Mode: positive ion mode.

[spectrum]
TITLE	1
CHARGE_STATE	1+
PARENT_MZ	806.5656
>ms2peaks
806.5641 333 <C46H81NO8P+ (precursor)>
804.5487 86
748.4925 101
747.4882 202 <C43H72O8P+>
745.4744 58
624.5037 86
623.4997 271
622.4884 47
621.4838 110
602.5194 45
601.5170 105 <C39H69O4+>
185.0759 55
184.0729 999 <C5H15NO4P+>
146.9814 307
Annotation: Ion C46H81NO8P+, likely [M+H]+ of C46H80NO8P; structure open. Retention time: 13.5 min.

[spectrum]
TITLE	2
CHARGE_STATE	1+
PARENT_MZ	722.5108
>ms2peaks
720.5613 64
667.4816 86
666.4800 164 <C38H69NO6P+>
583.5059 153 <C39H67O3+>
581.4872 157
542.4849 142
365.2644 91 <C22H37O4+>
364.2581 259 <C18H39NO4P+>
361.2674 113
360.2614 302
359.2578 999 <C23H35O3+>
282.2776 83 <C18H36NO+>
279.2678 184 <C19H35O+>
266.2846 111 <C18H36N+>
201.1613 95 <C15H21+>
186.0746 71
185.0784 135
184.0730 775 <C5H15NO4P+>
161.1314 70 <C12H17+>
147.1155 142 <C11H15+>
146.9817 73
135.1164 118 <C10H15+>
131.0849 77 <C10H11+>
121.0989 68
120.0893 68
105.0662 85
97.0632 66 <C6H9O+>
95.0858 62 <C7H11+>
Annotation: The ion is C41H73NO7P+. Retention time: 13.1 min.

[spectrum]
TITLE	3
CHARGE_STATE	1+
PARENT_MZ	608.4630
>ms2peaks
608.4639 296 <C32H67NO7P+ (precursor)>
591.4587 42
590.4502 90 <C32H65NO6P+>
438.3916 71 <C27H52NO3+>
426.4000 147
425.3969 367 <C27H53O3+>
327.2261 74 <C15H36O5P+>
185.0768 70
184.0731 999 <C5H15NO4P+>
173.0190 67 <C3H10O6P+>
155.0107 56
104.1063 211 <C5H14NO+>
Annotation: [M+H]+ of LPC 24:0, C32H66NO7P (rule-based lipid annotation). Branching and the place of the chain on the backbone are not determined. Retention time: 11.7 min.

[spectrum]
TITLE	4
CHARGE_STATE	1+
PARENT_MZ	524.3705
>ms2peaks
524.3699 161 <C26H55NO7P+ (precursor)>
506.3604 46 <C26H53NO6P+>
342.3074 71
341.3047 383 <C21H41O3+>
185.0757 52
184.0735 999
155.0096 53 <C3H8O5P+>
124.9993 73 <C2H6O4P+>
104.1067 147 <C5H14NO+>
Annotation: [M+H]+ of LPC 18:0, C26H54NO7P (rule-based lipid annotation). Retention time: 9.9 min.

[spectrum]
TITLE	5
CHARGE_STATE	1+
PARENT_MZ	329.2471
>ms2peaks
329.2462 999 <C22H33O2+ (precursor)>
311.2969 303
201.1635 579 <C15H21+>
187.1473 369 <C14H19+>
185.1331 470 <C14H17+>
183.1180 411
175.1464 585 <C13H19+>
173.1317 653 <C13H17+>
171.1162 269 <C13H15+>
169.1027 290
161.1321 466 <C12H17+>
159.1161 441 <C12H15+>
157.1008 548 <C12H13+>
147.1166 695 <C11H15+>
145.1004 744 <C11H13+>
143.0844 555 <C11H11+>
135.1165 451 <C10H15+>
135.0801 270 <C9H11O+>
133.1001 903 <C10H13+>
131.0849 986 <C10H11+>
129.0692 347 <C10H9+>
121.0996 341 <C9H13+>
119.0846 476 <C9H11+>
117.0680 586 <C9H9+>
107.0846 282 <C8H11+>
105.0681 577 <C8H9+>
95.0842 397 <C7H11+>
91.0534 333 <C7H7+>
Annotation: The ion is C22H33O2+. Retention time: 10.8 min.

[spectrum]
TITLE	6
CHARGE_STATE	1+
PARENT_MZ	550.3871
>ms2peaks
550.3868 158 <C28H57NO7P+ (precursor)>
532.3757 43 <C28H55NO6P+>
185.0763 54
184.0737 999
124.9993 61 <C2H6O4P+>
104.1065 183 <C5H14NO+>
Annotation: [M+H]+ of LPC 20:1, C28H56NO7P (rule-based lipid annotation). Retention time: 9.7 min.

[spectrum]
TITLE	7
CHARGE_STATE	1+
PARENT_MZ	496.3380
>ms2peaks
496.3391 143 <C24H51NO7P+ (precursor)>
478.3242 42 <C24H49NO6P+>
313.2743 129 <C19H37O3+>
294.3116 42 <C20H40N+>
185.0745 93
184.0726 999 <C5H15NO4P+>
124.9993 89 <C2H6O4P+>
104.1053 171 <C5H14NO+>
Annotation: LPC 16:0, C24H50NO7P, [M+H]+; lysophosphatidylcholine by its class-specific fragments. Retention time: 9.6 min.

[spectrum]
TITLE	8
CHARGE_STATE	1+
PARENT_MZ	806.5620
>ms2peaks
806.5564 113
745.4758 57
624.5012 40
621.4849 56
184.0729 999 <C5H15NO4P+>
146.9810 100
Annotation: Ion C46H81NO8P+, likely [M+H]+ of C46H80NO8P; structure open. Retention time: 14.0 min.

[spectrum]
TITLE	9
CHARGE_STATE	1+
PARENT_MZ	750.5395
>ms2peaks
750.5431 213 <C43H77NO7P+ (precursor)>
704.4763 150
695.4500 181
609.5307 148
607.5052 116
571.4765 155
570.5312 139
569.4497 111
549.4911 174
547.5120 132
388.2894 260
387.2874 874 <C25H39O3+>
386.2737 157
385.2707 403
365.2652 130 <C22H37O4+>
364.2584 290 <C18H39NO4P+>
362.2826 109
361.2698 249 <C23H37O3+>
280.2766 164
279.2685 228 <C19H35O+>
266.2786 135
184.0723 999 <C5H15NO4P+>
164.0103 104 <C4H7NO4P+>
146.9819 354
135.1128 105
109.1020 135 <C8H13+>
107.0825 161
91.0520 101
Annotation: The ion is C43H77NO7P+. Retention time: 13.4 min.

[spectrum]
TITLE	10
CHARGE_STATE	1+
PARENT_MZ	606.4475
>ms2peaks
606.4468 378 <C32H65NO7P+ (precursor)>
588.4360 52 <C32H63NO6P+>
424.3857 48
423.3825 233 <C27H51O3+>
349.3450 44 <C24H45O+>
185.0749 65
184.0733 999
155.0100 44 <C3H8O5P+>
104.1057 196 <C5H14NO+>
Annotation: lysophosphatidylcholine; LPC 24:1; C32H64NO7P; [M+H]+. Double-bond position and branching are not determined. Retention time: 11.1 min.

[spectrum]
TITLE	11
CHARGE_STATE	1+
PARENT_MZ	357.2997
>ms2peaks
340.2932 131
339.2883 636 <C21H39O3+>
266.2534 146
265.2531 999 <C18H33O+>
263.2374 95
248.2442 96
247.2406 688 <C18H31+>
205.1955 91
191.1783 175 <C14H23+>
177.1637 172 <C13H21+>
165.1638 93 <C12H21+>
163.1479 336 <C12H19+>
153.1265 103 <C10H17O+>
151.1476 123 <C11H19+>
149.1309 510 <C11H17+>
139.1097 155 <C9H15O+>
137.1321 170 <C10H17+>
136.1198 143
135.1163 999 <C10H15+>
123.1175 199 <C9H15+>
121.1010 745 <C9H13+>
111.0803 102 <C7H11O+>
109.1002 552 <C8H13+>
107.0848 342 <C8H11+>
97.0997 168 <C7H13+>
95.0842 378 <C7H11+>
93.0694 211 <C7H9+>
91.0547 122
Annotation: Tentative: MG 18:1 (C21H40O4, [M+H]+). Retention time: 10.7 min.

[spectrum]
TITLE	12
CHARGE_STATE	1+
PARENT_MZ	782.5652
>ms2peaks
782.5635 181 <C42H82NNaO8P+ (precursor)>
780.5486 72
724.4933 50
723.4918 107 <C39H73NaO8P+>
721.4741 52
599.4972 85
597.4852 54
577.5132 69
185.0750 62
184.0732 999
146.9805 224 <C2H5NaO4P+>
Annotation: The ion is C42H82NNaO8P+. Retention time: 13.8 min.

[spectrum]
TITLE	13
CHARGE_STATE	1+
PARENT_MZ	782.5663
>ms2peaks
782.5616 219 <C42H82NNaO8P+ (precursor)>
780.5455 49
724.5101 41
723.4969 120 <C39H73NaO8P+>
721.4818 60
600.5015 49
599.4958 157
597.4865 45
577.5165 60
443.2501 41
184.0730 999
146.9814 286 <C2H5NaO4P+>
Annotation: The ion is C42H82NNaO8P+. Retention time: 16.3 min.

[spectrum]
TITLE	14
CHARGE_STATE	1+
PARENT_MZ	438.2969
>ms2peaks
438.3021 100
421.2926 48
420.2852 149 <C21H43NO5P+>
364.2618 108 <C18H39NO4P+>
286.3137 42
285.2953 147
284.2941 194 <C18H38NO+>
267.2873 281
266.2835 999 <C18H36N+>
240.2668 41 <C16H34N+>
240.0970 58 <C8H19NO5P+>
200.0343 45
163.0131 58
155.0113 95
135.1163 41 <C10H15+>
125.0012 46
Annotation: Ion C21H45NO6P+, likely [M+H]+ of C21H44NO6P; structure open. Likely class: Glycerophospholipids. Retention time: 13.1 min.

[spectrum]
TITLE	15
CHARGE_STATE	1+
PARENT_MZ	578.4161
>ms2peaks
578.4159 232 <C30H61NO7P+ (precursor)>
560.4039 56 <C30H59NO6P+>
396.3551 55
395.3513 205 <C25H47O3+>
185.0746 67
184.0725 999 <C5H15NO4P+>
104.1064 159 <C5H14NO+>
Annotation: Fragments are those of a lysophosphatidylcholine. Mass fits LPC 22:1, C30H60NO7P, as [M+H]+. The chain is known only by its carbons and double bonds. Retention time: 10.3 min.

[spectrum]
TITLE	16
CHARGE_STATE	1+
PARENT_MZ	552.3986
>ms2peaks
552.3951 46
550.3878 79
393.2323 47
382.3321 72 <C23H44NO3+>
375.2555 90
374.7592 226
374.2571 517
370.3391 157
369.3347 577 <C23H45O3+>
367.3156 47
338.2063 48
337.2030 294
320.1937 59
319.1930 208
263.2357 106 <C18H31O+>
243.1418 250
223.0477 71
206.1249 129
197.1172 366 <C11H17O3+>
185.0750 92
184.0727 999 <C5H15NO4P+>
173.0192 84 <C3H10O6P+>
155.0091 118 <C3H8O5P+>
149.0118 78
131.0009 303
112.0261 104
109.1021 52 <C8H13+>
98.9820 69
Annotation: [M+H]+ of LPC 20:0, C28H58NO7P (rule-based lipid annotation). The spectrum gives chain length, not branching or attachment site. Retention time: 10.1 min.

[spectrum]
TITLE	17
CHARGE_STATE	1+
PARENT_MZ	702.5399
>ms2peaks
679.4592 49
561.5235 54 <C37H69O3+>
364.2598 175
341.2934 49
340.2901 165
339.2888 999 <C21H39O3+>
337.2688 46
279.2662 95 <C19H35O+>
266.2829 79 <C18H36N+>
265.2519 72 <C18H33O+>
247.2372 49
185.0734 57
184.0726 375 <C5H15NO4P+>
149.1302 46
135.1163 62 <C10H15+>
125.1320 44 <C9H17+>
121.1012 65 <C9H13+>
Annotation: The ion is C39H77NO7P+. Likely class: Glycerophospholipids. Retention time: 13.9 min.

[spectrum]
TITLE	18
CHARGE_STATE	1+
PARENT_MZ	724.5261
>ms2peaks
585.5257 56 <C39H69O3+>
584.5064 54
583.5076 142 <C39H67O3+>
438.3028 72
365.2639 62
364.2599 249
363.2810 56
362.2762 295
361.2721 999 <C23H37O3+>
287.2388 54
280.2745 61
279.2661 174 <C19H35O+>
266.2812 185 <C18H36N+>
203.1781 163 <C15H23+>
184.0740 292
175.1456 74
157.1013 59 <C12H13+>
147.1129 45
135.1187 46
133.0979 70
131.0846 110 <C10H11+>
129.0531 64 <C6H9O3+>
123.1153 51 <C9H15+>
121.1018 65 <C9H13+>
119.0849 102 <C9H11+>
109.1004 48 <C8H13+>
105.0698 46 <C8H9+>
91.0520 69
Annotation: The ion is C41H75NO7P+. Likely class: Glycerophospholipids. Retention time: 13.3 min.

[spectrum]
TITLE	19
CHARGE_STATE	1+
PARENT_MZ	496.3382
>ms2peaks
496.3370 175 <C24H51NO7P+ (precursor)>
480.3265 67
478.3342 95
450.1523 67
405.8155 67
380.7870 81
380.7560 71
371.2632 74
362.7677 72
362.2611 105
334.2723 67 <C21H36NO2+>
322.3544 69
314.2729 68
313.2756 106
285.2540 66 <C21H33+>
217.1392 72
214.0678 81
185.0797 172 <C9H13O4+>
184.0729 999 <C5H15NO4P+>
182.8258 73
166.0663 79
163.0141 66 <C5H8O4P+>
138.0949 73
125.0015 149
108.0439 76 <C6H6NO+>
104.1128 85
103.8892 68
95.1026 71
Annotation: The ion is C24H51NO7P+. Retention time: 12.8 min.

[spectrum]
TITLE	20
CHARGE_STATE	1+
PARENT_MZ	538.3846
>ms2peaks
538.3832 194 <C27H57NO7P+ (precursor)>
520.3667 85
435.2842 56 <C22H44O6P+>
368.3140 85 <C22H42NO3+>
356.3217 152
355.3195 626 <C22H43O3+>
196.1111 65 <C14H14N+>
186.0759 43
185.0773 63
184.0732 999
173.0209 54 <C3H10O6P+>
155.0102 52 <C3H8O5P+>
125.0023 45
116.0679 118
106.0452 41
104.1060 179 <C5H14NO+>
98.9823 43 <H4O4P+>
Annotation: LPC 19:0, C27H56NO7P, [M+H]+; lysophosphatidylcholine by its class-specific fragments. Branching and the place of the chain on the backbone are not determined. Retention time: 9.7 min.

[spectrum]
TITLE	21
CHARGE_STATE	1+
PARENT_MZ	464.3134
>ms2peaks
464.3111 142 <C23H47NO6P+ (precursor)>
446.3020 60 <C23H45NO5P+>
390.2749 86 <C20H41NO4P+>
311.3123 74
310.3093 294 <C20H40NO+>
293.3014 214
292.2994 999 <C20H38N+>
155.0095 80 <C3H8O5P+>
Annotation: The ion is C23H47NO6P+. Likely class: Glycerophospholipids. Retention time: 9.1 min.

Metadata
Source: Mus musculus
Acquired on: maXis
Preparation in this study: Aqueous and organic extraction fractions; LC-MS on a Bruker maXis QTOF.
Sample: extract: aqueous
Study: Mouse dataset
Keywords: Mouse
MassIVE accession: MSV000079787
